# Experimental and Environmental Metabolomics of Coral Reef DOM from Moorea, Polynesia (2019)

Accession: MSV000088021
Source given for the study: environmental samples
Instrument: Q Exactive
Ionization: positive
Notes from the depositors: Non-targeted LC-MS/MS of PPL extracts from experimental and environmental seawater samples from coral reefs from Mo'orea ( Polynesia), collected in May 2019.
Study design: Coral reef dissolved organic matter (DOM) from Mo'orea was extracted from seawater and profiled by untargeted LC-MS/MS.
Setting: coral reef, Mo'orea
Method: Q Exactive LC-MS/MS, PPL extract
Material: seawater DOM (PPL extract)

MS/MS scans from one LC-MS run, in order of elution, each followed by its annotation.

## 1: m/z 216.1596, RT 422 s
86.0602 -- 1.6
86.0965 -- 91.1 = C5H12N+ loss of C6H10O3
128.1070 -- 63.3 = C7H14NO+ (piece *CN(CCCC)C(C)=O)
170.1176 -- 100.0 = C9H16NO2+ loss of C2H6O
174.1489 -- 12.9 = C9H20NO2+ loss of C2H2O
216.1597 -- 3.3 = C11H22NO3+ (precursor)
Result: [M+H]+ of C11H21NO3: Ethyl 3-(N-butylacetamido)propionate, CCCCN(CCC(=O)OCC)C(C)=O. Likely class: Carboxylic acids and derivatives.
Chance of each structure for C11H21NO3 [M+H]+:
Ethyl 3-(N-butylacetamido)propionate, CCCCN(CCC(=O)OCC)C(C)=O (0.96)
none of these (0.04)

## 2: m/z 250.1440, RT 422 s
80.0497 -- 4.3 = C5H6N+ loss of C9H14O3
87.0442 -- 8.3 = C4H7O2+ loss of C10H13NO
94.0653 -- 2.5
97.0648 -- 1.7
99.0441 -- 2.9
120.0809 -- 8.8 = C8H10N+ loss of C6H10O3
122.0599 -- 2.5
136.1121 -- 7.3 = C9H14N+ loss of C5H6O3
137.0963 -- 2.6
141.0911 -- 4.1 = C8H13O2+ loss of C6H7NO
146.0965 -- 15.5 = C10H12N+ loss of C4H8O3
162.1277 -- 11.1 = C11H16N+ loss of C3H4O3
164.1072 -- 100.0 = C10H14NO+ loss of C4H6O2
178.1230 -- 2.9
188.1071 -- 5.7 = C12H14NO+ loss of C2H6O2
190.1222 -- 11.8 = C12H16NO+ loss of C2H4O2
206.1177 -- 7.7 = C12H16NO2+ loss of C2H4O
208.1332 -- 10.9 = C12H18NO2+ loss of C2H2O
222.1490 -- 2.1
232.1356 -- 1.8
233.1171 -- 3.2
250.1432 -- 81.7 = C14H20NO3+ (precursor)
Result: Ion formula C14H20NO3+; adduct and structure open.

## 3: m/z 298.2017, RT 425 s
82.0653 -- 24.9 = C5H8N+
83.0493 -- 5.9 = C5H7O+
85.0650 -- 55.6 = C5H9O+
93.0700 -- 5.7 = C7H9+
100.0758 -- 13.9 = C5H10NO+ loss of C11H18O3
107.0856 -- 6.3 = C8H11+ loss of C8H17NO4
109.0650 -- 4.2 = C7H9O+ loss of C9H19NO3
111.0807 -- 2.4
114.0915 -- 100.0 = C6H12NO+ loss of C10H16O3
121.1012 -- 3.3
125.0962 -- 2.7
135.0806 -- 7.6 = C9H11O+ loss of C7H17NO3
153.0911 -- 9.1 = C9H13O2+ loss of C7H15NO2
156.1749 -- 8.0 = C10H22N+ loss of C6H6O4
167.1068 -- 2.4
169.0320 -- 7.9
235.1693 -- 2.8
248.1647 -- 3.6
263.1646 -- 3.4
266.1754 -- 37.6 = C15H24NO3+ loss of CH4O
280.1903 -- 3.2
281.1388 -- 2.4
Result: Ion formula C16H28NO4+; adduct and structure open.

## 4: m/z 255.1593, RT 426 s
81.0701 -- 5.5 = C6H9+ loss of C8H14O4
83.0493 -- 9.7 = C5H7O+ loss of C9H16O3
95.0492 -- 4.7 = C6H7O+ loss of C8H16O3
107.0856 -- 3.6
109.1013 -- 4.8 = C8H13+ loss of C6H10O4
111.0441 -- 100.0 = C6H7O2+ loss of C8H16O2
119.0856 -- 9.8 = C9H11+ loss of C5H12O4
121.1012 -- 18.9 = C9H13+ loss of C5H10O4
123.1168 -- 3.3
129.0546 -- 4.3 = C6H9O3+ loss of C8H14O
133.1012 -- 4.8 = C10H13+ loss of C4H10O4
135.1168 -- 6.2 = C10H15+ loss of C4H8O4
157.1013 -- 4.8 = C12H13+ loss of C2H10O4
159.1169 -- 13.8 = C12H15+ loss of C2H8O4
161.0962 -- 3.8
173.1326 -- 3.1
177.1275 -- 3.7
179.1066 -- 4.9 = C11H15O2+ loss of C3H8O2
183.1169 -- 4.8 = C14H15+ loss of H8O4
201.1274 -- 4.9 = C14H17O+ loss of 3 H2O
219.1381 -- 13.3 = C14H19O2+ loss of 2 H2O
237.1485 -- 3.9
Result: C14H23O4+; most likely C14H22O4 as [M+H]+. No structure assigned.

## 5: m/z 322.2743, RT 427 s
119.0855 -- 1.0
121.0648 -- 2.4
123.0805 -- 1.1
128.1434 -- 2.1
130.1591 -- 41.5 = C8H20N+ loss of C12H16O2
135.0805 -- 1.8
147.1167 -- 1.2
163.1119 -- 3.2
175.1116 -- 1.0
177.0910 -- 2.1
193.1224 -- 100.0 = C12H17O2+ loss of C8H19N
304.1914 -- 2.9
322.2742 -- 48.4 = C20H36NO2+ (precursor)
Result: C20H36NO2+; most likely C20H35NO2 as [M+H]+. No structure assigned.

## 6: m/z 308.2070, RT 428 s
97.1013 -- 2.1
99.0439 -- 1.3
103.0754 -- 2.4
107.0855 -- 2.1
112.1122 -- 1.5
114.0914 -- 2.6
124.1121 -- 1.3
125.0962 -- 2.8
128.1071 -- 1.9
159.1170 -- 2.1
177.1275 -- 10.0 = C12H17O+ loss of C2H13NO5
179.1069 -- 1.5
195.1381 -- 4.3 = C12H19O2+ loss of C2H11NO4
197.1172 -- 5.1 = C11H17O3+ loss of C3H13NO3
199.1329 -- 2.8
204.1054 -- 4.8
215.1280 -- 27.4 = C11H19O4+ loss of C3H11NO2
229.1434 -- 2.2
273.1701 -- 7.9 = C14H25O5+ loss of H2O + NH3
276.1573 -- 100.0
290.2122 -- 1.3
291.1816 -- 1.8
Result: C14H30NO6+; most likely C14H26O6 as [M+NH4]+. No structure assigned.
Chance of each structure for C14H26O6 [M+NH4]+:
10-[2-(2-hydroxyethoxy)ethoxy]-10-oxodecanoic acid, O=C(O)CCCCCCCCC(=O)OCCOCCO (0.07)
COCCOCCOC(=O)CCCCCCCC(=O)O (in silico) (0.04)
none of these (0.89)

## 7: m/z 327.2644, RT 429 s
81.0700 -- 2.8
83.0492 -- 3.1
93.0700 -- 2.1
95.0856 -- 3.6
97.0649 -- 3.4
97.0888 -- 1.6
107.0856 -- 1.8
109.0650 -- 2.0
109.1013 -- 2.4
112.0758 -- 21.4 = C6H10NO+
119.0858 -- 1.7
121.1012 -- 1.8
137.0961 -- 1.8
139.1118 -- 15.0 = C9H15O+ loss of C9H20N2O2
154.1228 -- 100.0 = C9H16NO+ loss of C9H19NO2
155.1067 -- 6.8 = C9H15O2+ loss of C9H20N2O
214.1803 -- 21.1 = C12H24NO2+ loss of C6H11NO
246.2220 -- 1.5
292.2270 -- 2.4
293.2115 -- 1.6
310.2376 -- 5.0 = C18H32NO3+ loss of NH3
327.2657 -- 7.5 = C18H35N2O3+ (precursor)
Result: Ion formula C18H35N2O3+; adduct and structure open.

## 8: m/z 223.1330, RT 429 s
95.0492 -- 11.3 = C6H7O+ loss of C7H12O2
95.0856 -- 11.0 = C7H11+ loss of C6H8O3
107.0856 -- 8.7 = C8H11+ loss of C5H8O3
109.0649 -- 24.4 = C7H9O+ loss of C6H10O2
113.0962 -- 6.8 = C7H13O+ loss of C6H6O2
119.0856 -- 6.0 = C9H11+ loss of C4H8O3
121.0649 -- 12.1 = C8H9O+ loss of C5H10O2
121.1013 -- 9.6 = C9H13+ loss of C4H6O3
123.0805 -- 20.1 = C8H11O+ loss of C5H8O2
135.1169 -- 9.5 = C10H15+ loss of C3H4O3
145.1012 -- 9.2 = C11H13+ loss of C2H6O3
151.0755 -- 6.2 = C9H11O2+ loss of C4H8O
151.1119 -- 7.9 = C10H15O+ loss of C3H4O2
159.1170 -- 18.3 = C12H15+ loss of CH2O2 + H2O
163.1119 -- 26.0 = C11H15O+ loss of C2H4O2
165.0912 -- 9.4 = C10H13O2+ loss of C3H6O
177.1275 -- 27.0 = C12H17O+ loss of CH2O2
181.1226 -- 9.0 = C11H17O2+ loss of C2H2O
187.1118 -- 8.5 = C13H15O+ loss of 2 H2O
195.1381 -- 16.8 = C12H19O2+ loss of CO
205.1225 -- 44.6 = C13H17O2+ loss of H2O
223.1331 -- 100.0 = C13H19O3+ (precursor)
Result: Ion formula C13H19O3+; adduct and structure open.

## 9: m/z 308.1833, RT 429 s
112.1121 -- 1.4
114.0914 -- 1.6
124.1122 -- 1.2
128.1070 -- 1.6
137.0962 -- 1.1
159.1170 -- 2.3
177.1274 -- 10.4 = C12H17O+ loss of C3H10NNaO3
179.1068 -- 2.3
195.1380 -- 4.8 = C12H19O2+ loss of C3H8NNaO2
204.1054 -- 4.2
215.1279 -- 4.2 = C11H19O4+ loss of C4H8NNa
273.1703 -- 1.2
276.1572 -- 100.0 = C14H23NNaO3+ loss of CH4O
290.2119 -- 1.1
308.1834 -- 61.3 = C15H27NNaO4+ (precursor)
Result: Ion formula C15H27NNaO4+; adduct and structure open. This ion alone may not settle the call.

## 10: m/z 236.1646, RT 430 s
79.0544 -- 2.8 = C6H7+ loss of C8H15NO2
81.0702 -- 1.0
95.0856 -- 10.3 = C7H11+ loss of C7H11NO2
96.0809 -- 44.1 = C6H10N+ loss of C8H12O2
98.0965 -- 2.2 = C6H12N+ loss of C8H10O2
105.0700 -- 1.8 = C8H9+ loss of C6H13NO2
114.0915 -- 12.9 = C6H12NO+ loss of C8H10O
123.0805 -- 34.0 = C8H11O+ loss of C6H11NO
126.0915 -- 2.1 = C7H12NO+ loss of C7H10O
152.1073 -- 0.9
156.1384 -- 1.7
160.1206 -- 2.5
174.1490 -- 3.2
176.1157 -- 1.1
177.0909 -- 1.9 = C11H13O2+ loss of C3H9N
177.1268 -- 1.4
178.1309 -- 6.3
190.1676 -- 1.3
208.1696 -- 1.2
218.1547 -- 3.0 = C14H20NO+ loss of H2O
219.1380 -- 2.1 = C14H19O2+ loss of NH3
236.1648 -- 100.0 = C14H22NO2+ (precursor)
Result: Ion formula C14H22NO2+; adduct and structure open.

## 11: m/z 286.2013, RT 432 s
95.0856 -- 13.0 = C7H11+ loss of C8H17NO4
96.0808 -- 29.8
101.0598 -- 23.6 = C5H9O2+ loss of C10H19NO2
105.0700 -- 10.3 = C8H9+ loss of C7H19NO4
107.0856 -- 24.5 = C8H11+ loss of C7H17NO4
109.1013 -- 13.2 = C8H13+ loss of C7H15NO4
114.0915 -- 9.7
123.0805 -- 32.9 = C8H11O+ loss of C7H17NO3
123.1169 -- 18.2 = C9H15+ loss of C6H13NO4
127.0754 -- 9.8 = C7H11O2+ loss of C8H17NO2
129.0547 -- 14.1 = C6H9O3+ loss of C9H19NO
133.1013 -- 8.7 = C10H13+ loss of C5H15NO4
173.1326 -- 15.5 = C13H17+ loss of C2H11NO4
175.1118 -- 8.6 = C12H15O+ loss of C3H13NO3
191.1432 -- 9.2 = C13H19O+ loss of C2H9NO3
197.1326 -- 23.3 = C15H17+ loss of H11NO4
215.1433 -- 22.4 = C15H19O+ loss of H9NO3
233.1539 -- 52.5 = C15H21O2+ loss of 2 H2O + NH3
236.1647 -- 100.0 = C14H22NO2+ loss of CH6O2
251.1644 -- 63.1 = C15H23O3+ loss of H2O + NH3
254.1753 -- 44.8 = C14H24NO3+ loss of CH4O
269.1749 -- 52.6 = C15H25O4+ loss of NH3
Result: Ion formula C15H28NO4+; adduct and structure open.

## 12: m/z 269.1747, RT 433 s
99.0441 -- 100.0 = C5H7O2+ loss of C10H18O2
105.0699 -- 12.1 = C8H9+ loss of C7H16O4
107.0856 -- 27.1 = C8H11+ loss of C7H14O4
109.1012 -- 24.2 = C8H13+ loss of C7H12O4
119.0855 -- 12.1 = C9H11+ loss of C6H14O4
121.1012 -- 13.2 = C9H13+ loss of C6H12O4
123.1168 -- 13.7 = C9H15+ loss of C6H10O4
131.0856 -- 12.1 = C10H11+ loss of C5H14O4
133.1012 -- 31.1 = C10H13+ loss of C5H12O4
135.1168 -- 11.7 = C10H15+ loss of C5H10O4
145.1012 -- 14.8 = C11H13+ loss of C4H12O4
147.1169 -- 20.4 = C11H15+ loss of C4H10O4
153.0734 -- 20.0
159.1170 -- 31.1 = C12H15+ loss of C3H10O4
173.1326 -- 31.0 = C13H17+ loss of C2H8O4
175.1119 -- 13.3 = C12H15O+ loss of C3H10O3
179.1063 -- 11.7 = C11H15O2+ loss of C4H10O2
191.1431 -- 32.7 = C13H19O+ loss of C2H6O3
201.1640 -- 14.9
233.1539 -- 34.7 = C15H21O2+ loss of 2 H2O
251.1453 -- 19.2
251.1643 -- 15.2 = C15H23O3+ loss of H2O
Result: Ion formula C15H25O4+; adduct and structure open.
